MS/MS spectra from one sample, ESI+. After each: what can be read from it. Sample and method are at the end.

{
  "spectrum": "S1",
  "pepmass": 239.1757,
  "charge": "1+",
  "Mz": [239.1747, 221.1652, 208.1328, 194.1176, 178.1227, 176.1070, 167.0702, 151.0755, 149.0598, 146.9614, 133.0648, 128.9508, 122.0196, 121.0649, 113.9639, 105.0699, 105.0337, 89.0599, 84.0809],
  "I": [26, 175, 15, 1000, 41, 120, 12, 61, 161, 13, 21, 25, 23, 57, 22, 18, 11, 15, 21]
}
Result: Likely formula C13H22N2O2 ([M+H]+, ion C13H23N2O2+). Retention 0.8 min.
Structure candidates for C13H22N2O2 [M+H]+, most likely first: CN(C)Cc1cc(CO)cc(CN(C)C)c1O (in silico) (0.08); 2,6-bis[(dimethylamino)methyl]-4-methoxyphenol, COc1cc(CN(C)C)c(O)c(CN(C)C)c1 (0.06); CN(C)Cc1cc(CO)c(O)c(CN(C)C)c1 (in silico) (0.05); none of these (0.81)
Fragment ions: 239.1747 precursor; 221.1652 C13H21N2O+ (loss of H2O); 194.1176 C11H16NO2+ (loss of C2H7N); 178.1227 C11H16NO+ (loss of C2H7NO); 176.1070 C11H14NO+ (loss of C2H9NO); 151.0755 C9H11O2+ (loss of C4H12N2); 121.0649 C8H9O+

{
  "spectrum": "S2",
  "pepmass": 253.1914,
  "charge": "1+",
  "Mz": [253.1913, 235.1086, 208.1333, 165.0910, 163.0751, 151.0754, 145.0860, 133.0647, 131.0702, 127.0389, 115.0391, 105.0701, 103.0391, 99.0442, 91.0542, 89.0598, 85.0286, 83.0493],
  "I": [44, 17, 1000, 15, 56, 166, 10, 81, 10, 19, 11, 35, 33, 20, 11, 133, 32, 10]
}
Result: Likely formula C14H24N2O2 ([M+H]+, ion C14H25N2O2+). Retention 0.9 min.
Fragment ions: 253.1913 precursor; 208.1333 C12H18NO2+ (loss of C2H7N); 151.0754 C9H11O2+; 133.0647 C9H9O+

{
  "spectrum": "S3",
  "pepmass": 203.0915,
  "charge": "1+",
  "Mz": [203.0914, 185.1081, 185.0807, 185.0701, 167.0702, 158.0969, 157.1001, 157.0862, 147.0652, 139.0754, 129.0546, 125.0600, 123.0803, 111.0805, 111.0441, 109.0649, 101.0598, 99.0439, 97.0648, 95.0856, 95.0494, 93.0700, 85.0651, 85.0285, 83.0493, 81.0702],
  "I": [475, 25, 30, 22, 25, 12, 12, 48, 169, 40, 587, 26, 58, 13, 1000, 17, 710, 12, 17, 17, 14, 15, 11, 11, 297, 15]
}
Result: Likely formula C9H14O5 ([M+H]+, ion C9H15O5+). Retention 2.6 min.
Structure candidates, most likely first: 6-(2,3-dihydroxypropoxy)-6-oxohexanoic acid, O=C(O)CCCCC(=O)OCC(O)CO as [M+H-H2O]+ (0.09); 6-(oxiran-2-ylmethoxy)-6-oxohexanoic acid, O=C(O)CCCCC(=O)OCC1CO1 as [M+H]+ (0.03); O=C1CCCCC(=O)OCC(O)CO1 as [M+H]+ (in silico) (0.03); none of these (0.85)
Fragment ions: 203.0914 precursor; 157.0862 C8H13O3+ (loss of CH2O2); 147.0652 C6H11O4+ (loss of C3H4O); 129.0546 C6H9O3+ (loss of C3H6O2); 123.0803 C8H11O+ (loss of CH4O4); 111.0441 C6H7O2+ (loss of C3H8O3); 101.0598 C5H9O2+; 83.0493 C5H7O+

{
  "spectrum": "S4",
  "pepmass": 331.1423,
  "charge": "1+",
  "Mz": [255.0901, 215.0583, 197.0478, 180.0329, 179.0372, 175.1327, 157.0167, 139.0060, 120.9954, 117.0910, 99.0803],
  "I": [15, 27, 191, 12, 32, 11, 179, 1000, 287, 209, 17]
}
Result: Likely formula C12H26O8S ([M+H]+, ion C12H27O8S+). Retention 2.9 min.
Structure candidates for C12H26O8S [M+H]+, most likely first: CC(O)COC(C)COC(C)COCC(O)CS(=O)(=O)O (in silico) (0.06); CC(CO)OCC(C)OCC(C)OCC(O)CS(=O)(=O)O (in silico) (0.06); none of these (0.88)
Fragment ions: 197.0478 C6H13O5S+; 157.0167 C3H9O5S+; 139.0060 C3H7O4S+; 120.9954 C3H5O3S+; 117.0910 C6H13O2+

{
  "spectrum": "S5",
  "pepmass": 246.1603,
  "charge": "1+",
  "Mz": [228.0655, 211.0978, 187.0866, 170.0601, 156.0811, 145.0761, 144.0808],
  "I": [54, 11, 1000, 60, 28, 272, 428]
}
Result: Ion formula C14H20N3O+; adduct and structure open. Retention 3.0 min.
Fragment ions: 187.0866 C11H11N2O+ (loss of C3H9N); 145.0761 C9H9N2+; 144.0808 C10H10N+

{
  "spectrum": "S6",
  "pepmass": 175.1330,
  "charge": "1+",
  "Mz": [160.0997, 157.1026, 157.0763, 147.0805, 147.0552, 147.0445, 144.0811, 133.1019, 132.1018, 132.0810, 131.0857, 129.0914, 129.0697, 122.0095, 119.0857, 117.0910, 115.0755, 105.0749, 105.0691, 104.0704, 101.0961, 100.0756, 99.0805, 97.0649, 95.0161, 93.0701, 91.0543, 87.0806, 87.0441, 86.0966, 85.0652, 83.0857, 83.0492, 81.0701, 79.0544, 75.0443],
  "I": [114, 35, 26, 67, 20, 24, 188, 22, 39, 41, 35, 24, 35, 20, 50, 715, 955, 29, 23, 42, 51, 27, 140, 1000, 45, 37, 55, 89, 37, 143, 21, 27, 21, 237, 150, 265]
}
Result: Ion C9H19O3+; neutral C9H18O3, RDBE 1; structure open. Retention 3.4 min.
Fragment ions: 117.0910 C6H13O2+ (loss of C3H6O); 115.0755 C6H11O2+ (loss of C3H8O); 101.0961 C6H13O+ (loss of C3H6O2); 99.0805 C6H11O+ (loss of C3H8O2); 97.0649 C6H9O+ (loss of C3H10O2); 91.0543 C7H7+ (loss of C2H12O3); 87.0806 C5H11O+ (loss of C4H8O2); 81.0701 C6H9+ (loss of C3H10O3); 79.0544 C6H7+ (loss of C3H12O3); 75.0443 C3H7O2+

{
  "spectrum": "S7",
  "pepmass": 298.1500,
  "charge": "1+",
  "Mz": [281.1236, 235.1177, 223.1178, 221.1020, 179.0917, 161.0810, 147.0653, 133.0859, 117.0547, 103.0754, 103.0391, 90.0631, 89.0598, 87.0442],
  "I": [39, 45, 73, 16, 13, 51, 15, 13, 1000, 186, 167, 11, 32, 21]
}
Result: Ion formula C11H24NO8+; adduct and structure open. Retention 3.5 min.
Fragment ions: 235.1177 C10H19O6+ (loss of CH5NO2); 223.1178 C9H19O6+ (loss of C2H5NO2); 161.0810 C7H13O4+; 117.0547 C5H9O3+; 103.0754 C5H11O2+; 103.0391 C4H7O3+

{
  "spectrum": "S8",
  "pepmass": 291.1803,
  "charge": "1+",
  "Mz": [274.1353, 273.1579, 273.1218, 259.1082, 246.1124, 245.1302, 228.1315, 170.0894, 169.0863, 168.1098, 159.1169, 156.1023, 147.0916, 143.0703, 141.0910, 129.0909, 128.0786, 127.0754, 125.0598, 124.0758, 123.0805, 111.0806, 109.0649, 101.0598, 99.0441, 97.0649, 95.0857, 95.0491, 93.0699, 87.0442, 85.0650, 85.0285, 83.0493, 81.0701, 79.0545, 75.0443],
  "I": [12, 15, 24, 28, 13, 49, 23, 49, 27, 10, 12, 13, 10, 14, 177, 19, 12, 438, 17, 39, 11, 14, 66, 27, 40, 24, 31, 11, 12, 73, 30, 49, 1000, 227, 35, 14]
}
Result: Likely formula C14H26O6 ([M+H]+, ion C14H27O6+). Retention 4.0 min.
Fragment ions: 141.0910 C8H13O2+; 127.0754 C7H11O2+; 109.0649 C7H9O+; 87.0442 C4H7O2+; 85.0285 C4H5O2+; 83.0493 C5H7O+; 81.0701 C6H9+

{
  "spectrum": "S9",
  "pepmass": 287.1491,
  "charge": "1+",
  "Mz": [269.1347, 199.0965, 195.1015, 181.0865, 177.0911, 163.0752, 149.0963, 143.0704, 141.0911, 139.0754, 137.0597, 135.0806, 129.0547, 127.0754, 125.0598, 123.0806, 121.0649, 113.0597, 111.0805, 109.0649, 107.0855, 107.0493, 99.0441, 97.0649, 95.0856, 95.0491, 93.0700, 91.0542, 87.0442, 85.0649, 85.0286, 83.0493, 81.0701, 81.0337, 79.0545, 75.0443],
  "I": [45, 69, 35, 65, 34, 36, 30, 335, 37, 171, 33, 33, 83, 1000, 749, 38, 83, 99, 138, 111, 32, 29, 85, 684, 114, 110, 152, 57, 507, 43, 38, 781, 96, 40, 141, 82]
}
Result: Ion formula C14H23O6+; adduct and structure open. Retention 4.0 min.
Fragment ions: 199.0965 C10H15O4+ (loss of C4H8O2); 181.0865 C10H13O3+; 143.0704 C7H11O3+; 139.0754 C8H11O2+; 129.0547 C6H9O3+; 127.0754 C7H11O2+; 125.0598 C7H9O2+; 121.0649 C8H9O+; 113.0597 C6H9O2+; 111.0805 C7H11O+; 109.0649 C7H9O+; 99.0441 C5H7O2+; 97.0649 C6H9O+; 95.0856 C7H11+; 95.0491 C6H7O+; 93.0700 C7H9+; 91.0542 C7H7+; 87.0442 C4H7O2+; 85.0649 C5H9O+; 83.0493 C5H7O+; 81.0701 C6H9+; 79.0545 C6H7+; 75.0443 C3H7O2+

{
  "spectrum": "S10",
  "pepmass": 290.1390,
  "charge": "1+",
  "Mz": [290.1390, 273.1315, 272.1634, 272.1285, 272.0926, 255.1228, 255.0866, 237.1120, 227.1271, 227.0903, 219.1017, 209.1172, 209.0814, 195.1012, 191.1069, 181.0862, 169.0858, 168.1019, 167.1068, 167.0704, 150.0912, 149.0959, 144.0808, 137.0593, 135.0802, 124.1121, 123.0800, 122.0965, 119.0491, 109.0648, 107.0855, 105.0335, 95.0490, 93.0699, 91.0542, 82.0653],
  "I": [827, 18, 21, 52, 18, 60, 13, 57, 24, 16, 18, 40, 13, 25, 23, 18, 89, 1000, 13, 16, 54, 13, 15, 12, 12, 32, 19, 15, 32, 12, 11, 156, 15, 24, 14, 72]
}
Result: Ion formula C16H20NO4+; adduct and structure open. Retention 4.1 min.
Fragment ions: 290.1390 precursor; 272.1285 C16H18NO3+ (loss of H2O); 237.1120 C13H17O4+ (loss of C3H3N); 169.0858 C9H13O3+; 168.1019 C9H14NO2+; 150.0912 C9H12NO+; 105.0335 C7H5O+; 82.0653 C5H8N+

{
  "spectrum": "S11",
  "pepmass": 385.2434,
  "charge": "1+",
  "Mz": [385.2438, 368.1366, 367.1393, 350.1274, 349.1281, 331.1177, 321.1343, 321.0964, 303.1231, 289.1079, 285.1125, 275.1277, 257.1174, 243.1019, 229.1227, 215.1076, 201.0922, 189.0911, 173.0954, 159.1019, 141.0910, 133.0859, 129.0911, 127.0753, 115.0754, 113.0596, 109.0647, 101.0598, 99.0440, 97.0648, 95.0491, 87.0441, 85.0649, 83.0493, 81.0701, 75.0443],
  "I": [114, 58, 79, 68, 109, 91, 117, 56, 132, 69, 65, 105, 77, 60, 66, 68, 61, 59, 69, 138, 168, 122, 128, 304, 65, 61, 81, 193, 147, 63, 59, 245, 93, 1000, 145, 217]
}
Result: Likely formula C17H36O9 ([M+H]+, ion C17H37O9+). Retention 4.1 min.
Fragment ions: 385.2438 precursor; 189.0911 C12H13O2+; 173.0954 C12H13O+; 159.1019 C8H15O3+; 141.0910 C8H13O2+; 133.0859 C6H13O3+; 129.0911 C7H13O2+; 127.0753 C7H11O2+; 115.0754 C6H11O2+; 113.0596 C6H9O2+; 109.0647 C7H9O+; 101.0598 C5H9O2+; 99.0440 C5H7O2+; 97.0648 C6H9O+; 95.0491 C6H7O+; 87.0441 C4H7O2+; 85.0649 C5H9O+; 83.0493 C5H7O+; 81.0701 C6H9+; 75.0443 C3H7O2+

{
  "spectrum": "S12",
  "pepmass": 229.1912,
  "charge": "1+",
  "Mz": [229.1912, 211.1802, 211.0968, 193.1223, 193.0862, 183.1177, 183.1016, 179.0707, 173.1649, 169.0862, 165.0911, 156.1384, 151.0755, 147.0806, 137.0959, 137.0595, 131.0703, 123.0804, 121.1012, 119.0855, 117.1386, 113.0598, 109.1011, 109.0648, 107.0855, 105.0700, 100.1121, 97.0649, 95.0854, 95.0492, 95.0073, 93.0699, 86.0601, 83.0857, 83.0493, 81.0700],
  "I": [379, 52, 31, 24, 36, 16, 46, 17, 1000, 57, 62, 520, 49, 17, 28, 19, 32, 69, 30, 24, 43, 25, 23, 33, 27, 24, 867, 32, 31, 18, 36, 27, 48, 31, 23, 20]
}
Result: Ion formula C12H25N2O2+; adduct and structure open. Retention 4.3 min.
Fragment ions: 229.1912 precursor; 211.1802 C12H23N2O+ (loss of H2O); 173.1649 C9H21N2O+ (loss of C3H4O); 156.1384 C9H18NO+ (loss of C3H7NO); 123.0804 C8H11O+; 117.1386 C6H17N2+; 100.1121 C6H14N+; 86.0601 C4H8NO+

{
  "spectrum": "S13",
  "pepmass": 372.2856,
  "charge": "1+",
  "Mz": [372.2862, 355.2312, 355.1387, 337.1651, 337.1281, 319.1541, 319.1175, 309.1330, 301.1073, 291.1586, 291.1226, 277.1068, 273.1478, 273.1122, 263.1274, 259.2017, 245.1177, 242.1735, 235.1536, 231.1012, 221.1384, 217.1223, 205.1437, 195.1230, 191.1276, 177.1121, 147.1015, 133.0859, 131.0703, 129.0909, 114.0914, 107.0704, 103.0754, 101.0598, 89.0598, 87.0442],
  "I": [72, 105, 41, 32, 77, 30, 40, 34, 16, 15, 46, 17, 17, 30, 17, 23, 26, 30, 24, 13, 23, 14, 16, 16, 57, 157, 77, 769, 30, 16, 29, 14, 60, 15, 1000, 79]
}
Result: Likely formula C19H37N3O4 ([M+H]+, ion C19H38N3O4+). Retention 4.3 min.
Fragment ions: 372.2862 precursor; 191.1276 C9H19O4+; 147.1015 C7H15O3+; 103.0754 C5H11O2+; 87.0442 C4H7O2+

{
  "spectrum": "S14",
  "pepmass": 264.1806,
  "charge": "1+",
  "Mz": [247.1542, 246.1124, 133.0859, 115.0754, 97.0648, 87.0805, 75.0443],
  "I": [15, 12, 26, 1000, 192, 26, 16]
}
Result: Likely formula C12H22O5 ([M+NH4]+, ion C12H26NO5+). Retention 4.6 min.
Fragment ions: 115.0754 C6H11O2+; 97.0648 C6H9O+

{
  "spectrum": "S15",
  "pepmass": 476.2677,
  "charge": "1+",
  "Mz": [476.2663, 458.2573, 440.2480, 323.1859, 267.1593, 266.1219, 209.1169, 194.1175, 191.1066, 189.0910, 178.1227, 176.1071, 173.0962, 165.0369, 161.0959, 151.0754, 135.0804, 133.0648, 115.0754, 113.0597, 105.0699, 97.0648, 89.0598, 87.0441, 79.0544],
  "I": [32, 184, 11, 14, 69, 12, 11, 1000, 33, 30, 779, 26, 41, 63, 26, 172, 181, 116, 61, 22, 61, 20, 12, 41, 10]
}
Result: Formula only (level 4): C23H41NO7S, [M+H]+. Retention 4.7 min.
Fragment ions: 476.2663 precursor; 458.2573 C23H40NO6S+ (loss of H2O); 267.1593 C15H23O4+; 194.1175 C11H16NO2+; 178.1227 C11H16NO+; 173.0962 C12H13O+; 165.0369 C9H9OS+; 151.0754 C9H11O2+; 135.0804 C9H11O+; 133.0648 C9H9O+; 115.0754 C6H11O2+; 105.0699 C8H9+; 87.0441 C4H7O2+

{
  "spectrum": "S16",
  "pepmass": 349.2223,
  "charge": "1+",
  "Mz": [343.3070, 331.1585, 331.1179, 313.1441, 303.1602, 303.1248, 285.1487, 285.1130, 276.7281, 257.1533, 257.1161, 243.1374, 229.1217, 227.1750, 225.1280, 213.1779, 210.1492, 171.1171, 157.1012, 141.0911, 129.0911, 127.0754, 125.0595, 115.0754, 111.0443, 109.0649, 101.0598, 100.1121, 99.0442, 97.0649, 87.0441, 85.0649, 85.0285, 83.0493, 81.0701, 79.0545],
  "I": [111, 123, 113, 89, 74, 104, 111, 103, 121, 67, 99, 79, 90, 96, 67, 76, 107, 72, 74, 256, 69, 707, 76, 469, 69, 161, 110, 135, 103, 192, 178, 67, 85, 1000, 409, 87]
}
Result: Ion formula C17H33O7+; adduct and structure open. Retention 4.8 min.
Fragment ions: 171.1171 C13H15+; 157.1012 C12H13+; 141.0911 C8H13O2+; 129.0911 C7H13O2+; 127.0754 C7H11O2+; 125.0595 C7H9O2+; 115.0754 C6H11O2+; 111.0443 C6H7O2+; 109.0649 C7H9O+; 101.0598 C5H9O2+; 99.0442 C5H7O2+; 97.0649 C6H9O+; 87.0441 C4H7O2+; 85.0649 C5H9O+; 85.0285 C4H5O2+; 83.0493 C5H7O+; 81.0701 C6H9+; 79.0545 C6H7+

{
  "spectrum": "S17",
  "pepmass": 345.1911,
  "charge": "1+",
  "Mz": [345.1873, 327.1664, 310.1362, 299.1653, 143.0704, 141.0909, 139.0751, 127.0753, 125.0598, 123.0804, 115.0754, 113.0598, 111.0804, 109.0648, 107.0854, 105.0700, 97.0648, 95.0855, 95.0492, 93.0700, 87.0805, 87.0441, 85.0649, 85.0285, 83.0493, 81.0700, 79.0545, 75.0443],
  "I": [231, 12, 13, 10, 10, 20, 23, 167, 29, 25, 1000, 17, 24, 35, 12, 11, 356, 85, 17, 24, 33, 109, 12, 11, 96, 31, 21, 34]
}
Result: Ion formula C17H29O7+; adduct and structure open. Retention 5.0 min.
Structure candidates for C17H28O7 [M+H]+, most likely first: C=CCOCC(COCC1CO1)(COCC1CO1)COCC1CO1 (0.13); C=CCOCCOCC1OC2OC(C)(C)OC2C2OC(C)(C)OC12 (0.05); none of these (0.82)
Fragment ions: 345.1873 precursor; 127.0753 C7H11O2+; 115.0754 C6H11O2+; 97.0648 C6H9O+; 95.0855 C7H11+; 87.0441 C4H7O2+; 83.0493 C5H7O+

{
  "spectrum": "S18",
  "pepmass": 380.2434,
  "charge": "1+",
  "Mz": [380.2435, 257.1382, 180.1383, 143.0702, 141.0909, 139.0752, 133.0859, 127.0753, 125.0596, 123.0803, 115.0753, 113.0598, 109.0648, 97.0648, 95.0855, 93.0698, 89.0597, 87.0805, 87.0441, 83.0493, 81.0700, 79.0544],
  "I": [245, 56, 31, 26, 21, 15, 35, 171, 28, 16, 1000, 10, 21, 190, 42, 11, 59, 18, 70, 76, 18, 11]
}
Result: Ion formula C21H34NO5+; adduct and structure open. Retention 5.0 min.
Fragment ions: 380.2435 precursor; 257.1382 C13H21O5+; 127.0753 C7H11O2+; 115.0753 C6H11O2+; 97.0648 C6H9O+; 95.0855 C7H11+; 87.0441 C4H7O2+; 83.0493 C5H7O+

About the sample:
Source given for the study: environmental samples
Mass spectrometer: Q Exactive
Study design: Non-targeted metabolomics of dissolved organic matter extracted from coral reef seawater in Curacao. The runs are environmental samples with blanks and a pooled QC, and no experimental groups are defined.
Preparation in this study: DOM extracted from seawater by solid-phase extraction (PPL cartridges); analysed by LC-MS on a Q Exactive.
Method: Q Exactive LC-MS
Setting: coral reef
Extract: solid-phase extraction (PPL)
Material: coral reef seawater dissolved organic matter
Title: DOM - Curacao Coral Reef
Tags: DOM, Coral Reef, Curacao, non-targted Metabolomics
